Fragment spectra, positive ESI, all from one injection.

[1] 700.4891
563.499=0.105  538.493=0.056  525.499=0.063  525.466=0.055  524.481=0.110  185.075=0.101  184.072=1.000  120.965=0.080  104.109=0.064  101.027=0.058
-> [M+H]+ of PC 30:3, C38H70NO8P (rule-based lipid annotation). Only the total of carbons and double bonds is known. It comes off at 486 s.
Peak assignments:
  524.481 = C36H62NO+
  525.466 = C36H61O2+
  525.499 = C37H65O+
  563.499 = C36H67O4+

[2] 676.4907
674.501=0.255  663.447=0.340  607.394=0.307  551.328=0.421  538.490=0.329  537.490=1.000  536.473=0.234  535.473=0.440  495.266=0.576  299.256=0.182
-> Fragments are those of a phosphatidylethanolamine. Mass fits PE 31:1, C36H70NO8P, as [M+H]+. Sum composition; the individual chains are not resolved. It comes off at 582 s.
Peak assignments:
  299.256 = C18H35O3+
  535.473 = C34H63O4+
  537.490 = C34H65O4+

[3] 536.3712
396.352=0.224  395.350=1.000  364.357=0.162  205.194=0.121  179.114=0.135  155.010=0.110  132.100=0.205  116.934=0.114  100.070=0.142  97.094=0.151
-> The ion is C27H55NO7P+. Class: Glycerophospholipids. Confidence 0.97. It comes off at 489 s.
Peak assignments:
  132.100 = C6H14NO2+
  155.010 = C3H8O5P+
  205.194 = C15H25+
  364.357 = C24H46NO+
  395.350 = C25H47O3+

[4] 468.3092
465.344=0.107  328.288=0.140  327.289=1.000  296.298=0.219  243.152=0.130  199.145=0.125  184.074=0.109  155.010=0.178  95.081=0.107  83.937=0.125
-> The ion is C22H47NO7P+. Class: Glycerophospholipids. Confidence 0.98. It comes off at 420 s.
Peak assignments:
  155.010 = C3H8O5P+
  327.289 = C20H39O3+

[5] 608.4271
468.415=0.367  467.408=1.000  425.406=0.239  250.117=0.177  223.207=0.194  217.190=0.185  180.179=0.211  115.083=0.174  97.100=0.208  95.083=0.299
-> PE 26:0, C31H62NO8P, [M+H]+; phosphatidylethanolamine by its class-specific fragments. It comes off at 573 s.
Peak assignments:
  97.100 = C7H13+
  467.408 = C29H55O4+

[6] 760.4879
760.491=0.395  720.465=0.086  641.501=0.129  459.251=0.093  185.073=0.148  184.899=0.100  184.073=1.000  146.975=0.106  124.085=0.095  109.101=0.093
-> Precursor ion composition C43H71NO8P+; no structure assigned. It comes off at 684 s.
Peak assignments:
  109.101 = C8H13+
  459.251 = C23H40O7P+
  760.491 = C43H71NO8P+ precursor

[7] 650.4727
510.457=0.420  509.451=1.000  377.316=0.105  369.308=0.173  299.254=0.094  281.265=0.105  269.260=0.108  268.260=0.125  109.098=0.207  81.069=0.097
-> The ion is C34H69NO8P+. Class: Glycerophospholipids. Confidence 0.95. It comes off at 509 s.
Peak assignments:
  81.069 = C6H9+
  377.316 = C21H46O3P+
  509.451 = C32H61O4+

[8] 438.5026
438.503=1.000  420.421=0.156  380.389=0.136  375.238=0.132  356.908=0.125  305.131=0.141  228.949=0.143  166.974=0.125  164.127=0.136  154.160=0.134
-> No annotation. It comes off at 551 s.

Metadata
Study organism: Homo sapiens
Instrument: maXis
Preparation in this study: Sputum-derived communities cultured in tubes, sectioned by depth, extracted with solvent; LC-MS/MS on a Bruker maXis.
Material: sputum culture section
Treatment: untreated
Dataset: 3D WinCF Tubes
